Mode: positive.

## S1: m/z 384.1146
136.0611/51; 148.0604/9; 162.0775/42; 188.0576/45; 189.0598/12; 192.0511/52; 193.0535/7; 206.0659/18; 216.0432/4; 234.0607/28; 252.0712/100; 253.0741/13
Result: Level 3: C14H17N5O8 | [M+H]+ | S-N6-succinyladenosine or isomer | O=C(O)CC(Nc1ncnc2c1ncn2C1OC(CO)C(O)C1O)C(=O)O. Class: Purine nucleosides. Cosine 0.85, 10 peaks. Eluted at 141 s.
Peak formulas, by exact mass: 252.0712: C8H14NO8+ | 234.0607: C8H12NO7+ | 206.0659: C7H12NO6+ | 188.0576: C8H6N5O+ | 162.0775: C7H8N5+ | 148.0604: C5H10NO4+

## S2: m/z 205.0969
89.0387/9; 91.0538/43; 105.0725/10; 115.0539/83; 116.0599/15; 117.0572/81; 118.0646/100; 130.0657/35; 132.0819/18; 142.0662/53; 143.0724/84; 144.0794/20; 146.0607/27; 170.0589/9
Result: Putatively Tryptophan (C11H12N2O2, [M+H]+): NC(Cc1c[nH]c2ccccc12)C(=O)O. Belongs to Organoheterocyclic compounds / Indoles and derivatives. Eluted at 141 s.
Peak formulas, by exact mass: 146.0607: C9H8NO+ (loss of C2H5NO) | 143.0724: C10H9N+• | 142.0662: C10H8N+ (loss of CH5NO2) | 130.0657: C9H8N+ indolylmethyl (quinolinium) | 118.0646: C8H8N+ (piece *c1c[nH]c2ccccc12) | 117.0572: C8H7N+• | 115.0539: C9H7+ (loss of C2H6N2O2) | 91.0538: C7H7+ | 89.0387: C7H5+

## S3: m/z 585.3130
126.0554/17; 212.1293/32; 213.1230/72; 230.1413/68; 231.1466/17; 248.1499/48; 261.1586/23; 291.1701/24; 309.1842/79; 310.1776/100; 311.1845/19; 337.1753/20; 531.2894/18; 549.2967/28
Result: Likely formula C27H44N4O10 ([M+H]+, ion C27H45N4O10+). Likely class: Carboxylic acids and derivatives. Eluted at 171 s.
Peak formulas, by exact mass: 531.2894: C25H43N2O10+ (loss of C2H2N2) | 337.1753: C17H25N2O5+ | 311.1845: C17H27O5+ | 309.1842: C21H25O2+ | 291.1701: C16H23N2O3+ | 261.1586: C15H21N2O2+ | 248.1499: C11H22NO5+ | 230.1413: C14H18N2O+• | 213.1230: C10H17N2O3+ | 212.1293: C11H18NO3+ | 126.0554: C6H8NO2+
Chance of each structure for C27H44N4O10 [M+H]+: CC(C)CC(NCC(=O)C(O)C(O)C(O)CO)C(=O)N1CCCC1C(=O)N1CCCC1C(=O)N1CCCC1C(=O)O (in silico) 0.15 | CCC(C)C(NCC(=O)C(O)C(O)C(O)CO)C(=O)N1CCCC1C(=O)N1CCCC1C(=O)N1CCCC1C(=O)O (in silico) 0.05 | not listed 0.80

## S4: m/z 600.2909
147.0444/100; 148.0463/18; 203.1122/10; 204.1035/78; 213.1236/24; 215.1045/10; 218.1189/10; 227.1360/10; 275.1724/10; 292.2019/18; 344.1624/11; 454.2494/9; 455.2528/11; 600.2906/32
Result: The ion is C31H42N3O9+. Eluted at 199 s.
Peak formulas, by exact mass: 600.2906: C31H42N3O9+ precursor | 455.2528: C26H35N2O5+ | 454.2494: C29H32N3O2+ | 292.2019: C16H26N3O2+ | 218.1189: C13H16NO2+ | 213.1236: C10H17N2O3+ | 147.0444: C9H7O2+

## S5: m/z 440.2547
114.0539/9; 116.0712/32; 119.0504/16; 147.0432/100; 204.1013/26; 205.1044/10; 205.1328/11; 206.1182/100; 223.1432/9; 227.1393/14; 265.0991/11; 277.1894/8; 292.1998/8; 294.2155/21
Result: Likely formula C25H33N3O4 ([M+H]+, ion C25H34N3O4+). Eluted at 217 s.
Peak formulas, by exact mass: 227.1393: C11H19N2O3+ | 223.1432: C12H19N2O2+ | 206.1182: C12H16NO2+ | 205.1328: C12H17N2O+ | 204.1013: C12H14NO2+ | 147.0432: C9H7O2+ | 116.0712: C5H10NO2+
Chance of each structure for C25H33N3O4 [M+H]+: O=C(C=Cc1ccc(O)cc1)NCCCCNCCCNC(=O)CCc1ccc(O)cc1 (in silico) 0.19 | not listed 0.81

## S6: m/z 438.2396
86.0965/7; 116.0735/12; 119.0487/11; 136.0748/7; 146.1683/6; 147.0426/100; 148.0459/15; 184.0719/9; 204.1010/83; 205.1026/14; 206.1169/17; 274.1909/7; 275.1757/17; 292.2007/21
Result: [M+H]+ of C25H31N3O4. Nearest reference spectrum Dicoumaroyl Spermidine, O=C(C=Cc1ccc(O)cc1)NCCCCNCCCNC(=O)C=Cc1ccc(O)cc1; the fit is partial, so an isomer is as likely. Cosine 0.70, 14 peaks. Eluted at 219 s.
Peak formulas, by exact mass: 292.2007: C16H26N3O2+ | 275.1757: C16H23N2O2+ | 274.1909: C16H24N3O+ | 204.1010: C12H14NO2+ | 147.0426: C7H5N3O+• | 119.0487: C8H7O+

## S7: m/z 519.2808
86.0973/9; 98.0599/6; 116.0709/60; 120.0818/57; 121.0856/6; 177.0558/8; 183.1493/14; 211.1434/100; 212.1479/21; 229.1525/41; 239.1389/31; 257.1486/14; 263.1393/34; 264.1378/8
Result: The ion is C26H39N4O7+. Likely class: Carboxylic acids and derivatives. Eluted at 220 s.
Peak formulas, by exact mass: 264.1378: C18H18NO+ | 263.1393: C14H19N2O3+ | 257.1486: C12H21N2O4+ | 239.1389: C12H19N2O3+ | 211.1434: C11H19N2O2+ | 183.1493: C10H19N2O+ | 177.0558: C10H9O3+ | 120.0818: C8H10N+ | 116.0709: C5H10NO2+ | 98.0599: C5H8NO+ | 86.0973: C5H12N+

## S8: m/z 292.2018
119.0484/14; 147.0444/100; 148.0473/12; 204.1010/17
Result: Likely formula C16H25N3O2 ([M+H]+, ion C16H26N3O2+). Eluted at 226 s.
Peak formulas, by exact mass: 204.1010: C12H14NO2+ (loss of C4H12N2) | 147.0444: C9H7O2+ | 119.0484: C8H7O+
Chance of each structure for C16H25N3O2 [M+H]+: p-Coumaroyl spermidine, NCCCNCCCCNC(=O)C=Cc1ccc(O)cc1 0.18 | NCCCCNCCCNC(=O)C=Cc1ccc(O)cc1 (in silico) 0.16 | not listed 0.66

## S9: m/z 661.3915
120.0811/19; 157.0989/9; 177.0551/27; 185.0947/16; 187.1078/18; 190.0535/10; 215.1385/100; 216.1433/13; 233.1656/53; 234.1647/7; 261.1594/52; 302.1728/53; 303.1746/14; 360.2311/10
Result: Likely formula C33H52N6O8 ([M+H]+, ion C33H53N6O8+). Likely class: Polypeptides. Eluted at 240 s.
Peak formulas, by exact mass: 261.1594: C15H21N2O2+ | 233.1656: C14H21N2O+ | 215.1385: C10H19N2O3+ | 187.1078: C8H15N2O3+ | 185.0947: C11H11N3+• | 177.0551: C10H9O3+ | 120.0811: C8H10N+
Chance of each structure for C33H52N6O8 [M+H]+: CC(C)CC(NC(=O)C(N)Cc1ccccc1)C(=O)NC(C(=O)NC(CO)C(=O)N1CCCC1C(=O)NC(C(=O)O)C(C)C)C(C)C (in silico) 0.09 | CCC(C)C(NC(=O)C(N)Cc1ccccc1)C(=O)NC(C(=O)NC(CO)C(=O)N1CCCC1C(=O)NC(C(=O)O)C(C)C)C(C)C (in silico) 0.05 | not listed 0.86

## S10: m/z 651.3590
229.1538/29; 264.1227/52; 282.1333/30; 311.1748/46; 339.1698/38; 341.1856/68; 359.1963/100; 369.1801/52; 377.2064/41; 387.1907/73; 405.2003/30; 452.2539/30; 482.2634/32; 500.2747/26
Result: Likely formula C32H50N4O10 ([M+H]+, ion C32H51N4O10+). Likely class: Carboxylic acids and derivatives. Eluted at 242 s.
Peak formulas, by exact mass: 500.2747: C27H38N3O6+ | 482.2634: C24H38N2O8+• | 387.1907: C21H27N2O5+ | 377.2064: C20H29N2O5+ | 369.1801: C21H25N2O4+ | 359.1963: C20H27N2O4+ | 341.1856: C20H25N2O3+ | 339.1698: C20H23N2O3+ | 311.1748: C19H23N2O2+ | 282.1333: C14H20NO5+ | 264.1227: C14H18NO4+ | 229.1538: C11H21N2O3+
Chance of each structure for C32H50N4O10 [M+H]+: CC(C)CC(NC(=O)C(Cc1ccccc1)NCC(=O)C(O)C(O)C(O)CO)C(=O)NC(CC(C)C)C(=O)N1CCCC1C(=O)O (in silico) 0.18 | not listed 0.82

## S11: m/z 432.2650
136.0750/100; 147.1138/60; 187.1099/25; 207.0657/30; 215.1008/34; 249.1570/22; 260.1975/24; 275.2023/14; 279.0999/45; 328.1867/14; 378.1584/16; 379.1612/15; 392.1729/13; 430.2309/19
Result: No confident match or formula. Eluted at 242 s.

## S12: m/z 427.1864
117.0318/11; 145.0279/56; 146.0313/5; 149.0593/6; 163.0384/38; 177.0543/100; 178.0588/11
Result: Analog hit: Feruloylputrescine | COc1cc(C=CC(=O)NCCCCN)ccc1O | [M+H]+ | delta +162.0317 | +C9H6O3. 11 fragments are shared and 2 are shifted. So [M+H]+ of C23H26N2O6. Likely change: a caffeoyl group added. The formula is firmer than the structure. Eluted at 245 s.
Peak formulas, by exact mass: 177.0543: C10H9O3+ | 149.0593: C9H9O2+ | 145.0279: C9H5O2+

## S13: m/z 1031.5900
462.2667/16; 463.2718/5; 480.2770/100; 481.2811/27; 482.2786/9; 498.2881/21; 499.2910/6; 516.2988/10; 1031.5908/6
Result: The ion is C52H91N2O14S2+. Likely class: Steroids and steroid derivatives. Eluted at 251 s.
Chance of each structure for C26H45NO7S [2M+H]+: taurohyocholic acid, CC(CCC(=O)NCCS(=O)(=O)O)C1CCC2C3C(O)C(O)C4CC(O)CCC4(C)C3CCC12C 0.30 | not listed 0.70

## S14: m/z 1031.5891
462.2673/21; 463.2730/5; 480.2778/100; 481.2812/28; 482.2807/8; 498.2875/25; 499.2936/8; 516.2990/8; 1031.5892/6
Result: The ion is C52H91N2O14S2+. Likely class: Steroids and steroid derivatives. Eluted at 254 s.
Chance of each structure for C26H45NO7S [2M+H]+: taurohyocholic acid, CC(CCC(=O)NCCS(=O)(=O)O)C1CCC2C3C(O)C(O)C4CC(O)CCC4(C)C3CCC12C 0.30 | not listed 0.70

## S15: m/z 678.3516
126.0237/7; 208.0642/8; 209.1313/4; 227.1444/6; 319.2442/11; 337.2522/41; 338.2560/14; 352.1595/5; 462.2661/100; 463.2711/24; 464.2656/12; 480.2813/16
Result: Likely formula C32H55NO12S ([M+H]+, ion C32H56NO12S+). Likely class: Steroids and steroid derivatives. Eluted at 261 s.
Peak formulas, by exact mass: 480.2813: C22H42NO10+ | 337.2522: C24H33O+ | 227.1444: C16H19O+ | 209.1313: C16H17+ | 208.0642: C7H14NO4S+
Chance of each structure for C32H55NO12S [M+H]+: CC(CCC(=O)NCCS(=O)(=O)O)C1CCC2C3C(O)CC4CC(OC5OC(CO)C(O)C(O)C5O)CCC4(C)C3CC(O)C12C 0.43 | not listed 0.57

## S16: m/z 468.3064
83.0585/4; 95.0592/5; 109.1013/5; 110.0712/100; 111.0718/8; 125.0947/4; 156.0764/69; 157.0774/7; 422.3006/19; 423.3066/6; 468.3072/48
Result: Likely formula C24H41N3O6 ([M+H]+, ion C24H42N3O6+). Likely class: Carboxylic acids and derivatives. Eluted at 270 s.
Peak formulas, by exact mass: 468.3072: C24H42N3O6+ precursor | 422.3006: C23H40N3O4+ (loss of CH2O2) | 156.0764: C6H10N3O2+ | 110.0712: C5H8N3+ | 109.1013: C8H13+

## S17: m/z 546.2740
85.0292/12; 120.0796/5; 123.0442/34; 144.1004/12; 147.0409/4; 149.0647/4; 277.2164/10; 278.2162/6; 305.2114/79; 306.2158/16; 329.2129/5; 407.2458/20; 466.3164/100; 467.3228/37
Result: Likely formula C26H43NO9S ([M+H]+, ion C26H44NO9S+). Eluted at 313 s.
Peak formulas, by exact mass: 466.3164: C26H44NO6+ (loss of SO3) | 407.2458: C20H39O6S+ | 305.2114: C19H29O3+ | 278.2162: C14H32NO2S+ | 277.2164: C18H29O2+ | 123.0442: C7H7O2+ | 85.0292: C4H5O2+
Chance of each structure for C26H43NO9S [M+H]+: C[N+](C)(C)CC(CC(=O)[O-])OC(=O)CCCCCCCCCCCCc1cc(O)cc(OS(=O)(=O)O)c1 (in silico) 0.22 | not listed 0.78

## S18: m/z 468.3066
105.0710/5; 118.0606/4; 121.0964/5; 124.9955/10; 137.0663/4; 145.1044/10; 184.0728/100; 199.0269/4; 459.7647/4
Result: The ion is C22H47NO7P+. Likely class: Glycerophospholipids. Eluted at 358 s.
Peak formulas, by exact mass: 184.0728: C5H15NO4P+

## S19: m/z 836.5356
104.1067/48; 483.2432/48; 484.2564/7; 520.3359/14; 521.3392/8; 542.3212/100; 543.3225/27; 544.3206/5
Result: No annotation. Eluted at 387 s.

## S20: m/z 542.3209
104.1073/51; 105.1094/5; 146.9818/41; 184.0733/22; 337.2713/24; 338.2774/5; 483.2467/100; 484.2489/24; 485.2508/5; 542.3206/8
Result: The ion is C26H50NNaO7P+. Likely class: Glycerophospholipids. Eluted at 388 s.
Peak formulas, by exact mass: 542.3206: C26H50NNaO7P+ precursor | 483.2467: C23H41NaO7P+ (loss of C3H9N) | 337.2713: C19H38NaO3+ | 146.9818: C2H5NaO4P+ | 104.1073: C5H14NO+

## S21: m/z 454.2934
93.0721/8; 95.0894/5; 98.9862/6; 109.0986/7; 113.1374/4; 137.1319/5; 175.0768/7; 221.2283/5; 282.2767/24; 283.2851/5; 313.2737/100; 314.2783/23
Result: lysophosphatidylethanolamine; LPE 16:0; C21H44NO7P; [M+H]+. Eluted at 393 s.
Peak formulas, by exact mass: 313.2737: C19H37O3+ | 137.1319: C10H17+

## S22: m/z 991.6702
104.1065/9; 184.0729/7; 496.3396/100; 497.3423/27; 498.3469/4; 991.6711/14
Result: The ion is C48H101N2O14P2+. Eluted at 402 s.
Peak formulas, by exact mass: 991.6711: C48H101N2O14P2+ precursor | 184.0729: C5H15NO4P+ | 104.1065: C5H14NO+

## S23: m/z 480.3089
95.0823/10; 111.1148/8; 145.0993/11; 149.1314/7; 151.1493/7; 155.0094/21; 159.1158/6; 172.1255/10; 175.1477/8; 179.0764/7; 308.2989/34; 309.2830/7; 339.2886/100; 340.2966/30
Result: LPE 18:1, C23H46NO7P, [M+H]+; lysophosphatidylethanolamine by its class-specific fragments. Eluted at 402 s.
Peak formulas, by exact mass: 339.2886: C21H39O3+ | 175.1477: C13H19+

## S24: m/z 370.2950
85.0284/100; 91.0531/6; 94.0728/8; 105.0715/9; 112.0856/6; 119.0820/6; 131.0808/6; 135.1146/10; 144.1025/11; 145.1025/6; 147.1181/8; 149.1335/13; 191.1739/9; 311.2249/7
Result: The ion is C21H40NO4+. Eluted at 406 s.
Peak formulas, by exact mass: 149.1335: C11H17+ | 144.1025: C7H14NO2+ | 85.0284: C4H5O2+

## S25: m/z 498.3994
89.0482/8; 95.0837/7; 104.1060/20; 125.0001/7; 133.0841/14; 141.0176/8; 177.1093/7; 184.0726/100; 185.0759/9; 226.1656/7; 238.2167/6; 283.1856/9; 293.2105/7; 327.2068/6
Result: Unknown. Eluted at 421 s.

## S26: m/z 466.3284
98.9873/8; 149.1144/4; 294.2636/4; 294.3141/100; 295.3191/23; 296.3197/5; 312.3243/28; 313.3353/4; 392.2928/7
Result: Likely formula C23H48NO6P ([M+H]+, ion C23H49NO6P+). Eluted at 446 s.
Peak formulas, by exact mass: 392.2928: C20H43NO4P+ (loss of C3H6O2) | 312.3243: C20H42NO+ | 294.3141: C20H40N+
Chance of each structure for C23H48NO6P [M+H]+: CCCCCCCCC=CCCCCCCCCNCCOP(=O)(O)OCC(O)CO (in silico) 0.09 | not listed 0.91

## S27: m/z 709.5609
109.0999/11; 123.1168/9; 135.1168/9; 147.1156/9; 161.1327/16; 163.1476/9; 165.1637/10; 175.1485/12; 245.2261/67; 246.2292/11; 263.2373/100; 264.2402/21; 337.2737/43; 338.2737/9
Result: The ion is C42H77O8+. Eluted at 467 s.
Peak formulas, by exact mass: 337.2737: C21H37O3+ | 263.2373: C18H31O+ | 245.2261: C18H29+ | 175.1485: C13H19+ | 165.1637: C12H21+ | 163.1476: C12H19+ | 161.1327: C12H17+ | 135.1168: C10H15+ | 123.1168: C9H15+

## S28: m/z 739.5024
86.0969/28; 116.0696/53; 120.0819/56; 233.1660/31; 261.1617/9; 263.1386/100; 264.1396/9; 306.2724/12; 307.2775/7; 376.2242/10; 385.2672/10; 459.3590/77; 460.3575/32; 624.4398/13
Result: Likely formula C42H66N4O7 ([M+H]+, ion C42H67N4O7+). Likely class: Carboxylic acids and derivatives. Eluted at 474 s.
Peak formulas, by exact mass: 624.4398: C37H58N3O5+ | 460.3575: C32H46NO+ | 459.3590: C28H47N2O3+ | 385.2672: C15H37N4O7+ | 376.2242: C20H30N3O4+ | 263.1386: C14H19N2O3+ | 233.1660: C14H21N2O+ | 86.0969: C5H12N+

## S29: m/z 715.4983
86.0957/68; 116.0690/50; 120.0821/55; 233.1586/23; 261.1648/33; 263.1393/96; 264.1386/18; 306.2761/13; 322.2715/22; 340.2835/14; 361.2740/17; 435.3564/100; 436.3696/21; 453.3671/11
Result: Likely formula C40H66N4O7 ([M+H]+, ion C40H67N4O7+). Likely class: Polypeptides. Eluted at 492 s.
Peak formulas, by exact mass: 436.3696: C29H46N3+ | 361.2740: C23H37O3+ | 322.2715: C15H36N3O4+ | 306.2761: C15H36N3O3+ | 264.1386: C18H18NO+ | 263.1393: C14H19N2O3+ | 261.1648: C20H21+ | 86.0957: C5H12N+

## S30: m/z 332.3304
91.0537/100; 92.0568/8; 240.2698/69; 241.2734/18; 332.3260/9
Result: Benzyl-dimethyl-tetradecylammonium, CCCCCCCCCCCCCC[N+](C)(C)Cc1ccccc1 or a close isomer (C23H42N, [M]+). Likely class: Benzene and substituted derivatives. Eluted at 557 s.
Peak formulas, by exact mass: 240.2698: C16H34N+ (loss of C7H8) | 91.0537: C7H7+
Chance of each structure for C23H42N [M]+: Benzyl-dimethyl-tetradecylammonium, CCCCCCCCCCCCCC[N+](C)(C)Cc1ccccc1 0.96 | not listed 0.04

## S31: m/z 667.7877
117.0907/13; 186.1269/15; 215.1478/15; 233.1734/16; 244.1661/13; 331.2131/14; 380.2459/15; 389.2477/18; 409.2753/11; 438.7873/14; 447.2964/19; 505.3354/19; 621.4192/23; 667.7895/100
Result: Not annotated. Eluted at 702 s.

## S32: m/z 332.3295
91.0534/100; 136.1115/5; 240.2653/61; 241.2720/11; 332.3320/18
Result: Benzyl-dimethyl-tetradecylammonium, CCCCCCCCCCCCCC[N+](C)(C)Cc1ccccc1 or a close isomer (C23H42N, [M]+). Likely class: Benzene and substituted derivatives. Eluted at 728 s.
Peak formulas, by exact mass: 332.3320: C23H42N+ precursor | 136.1115: C9H14N+ | 91.0534: C7H7+
Chance of each structure for C23H42N [M]+: Benzyl-dimethyl-tetradecylammonium, CCCCCCCCCCCCCC[N+](C)(C)Cc1ccccc1 0.96 | not listed 0.04

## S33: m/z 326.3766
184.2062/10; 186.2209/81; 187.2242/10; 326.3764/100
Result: Didecyl-dimethylammonium, CCCCCCCCCC[N+](C)(C)CCCCCCCCCC or a close isomer (C22H48N, [M]+). Likely class: Organonitrogen compounds. Eluted at 756 s.
Peak formulas, by exact mass: 326.3764: C22H48N+ precursor | 186.2209: C12H28N+ | 184.2062: C12H26N+
Chance of each structure for C22H48N [M]+: Didecyl-dimethylammonium, CCCCCCCCCC[N+](C)(C)CCCCCCCCCC 0.96 | not listed 0.04

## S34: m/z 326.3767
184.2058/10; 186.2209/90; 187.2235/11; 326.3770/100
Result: Didecyl-dimethylammonium, CCCCCCCCCC[N+](C)(C)CCCCCCCCCC or a close isomer (C22H48N, [M]+). Eluted at 789 s.
Peak formulas, by exact mass: 326.3770: C22H48N+ precursor | 186.2209: C12H28N+ | 184.2058: C12H26N+
Chance of each structure for C22H48N [M]+: Didecyl-dimethylammonium, CCCCCCCCCC[N+](C)(C)CCCCCCCCCC 0.96 | not listed 0.04

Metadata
Organism or sample type: Mus musculus
Instrument: maXis
Preparation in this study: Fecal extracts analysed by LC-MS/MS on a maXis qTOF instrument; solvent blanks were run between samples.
Run details: time: 24 hours; material: feces; treatment: antibiotics (ampicillin, vancomycin, neomycin, metronidazole) and bile acid gavage; method: maXis qTOF, LC-MS/MS
Dataset: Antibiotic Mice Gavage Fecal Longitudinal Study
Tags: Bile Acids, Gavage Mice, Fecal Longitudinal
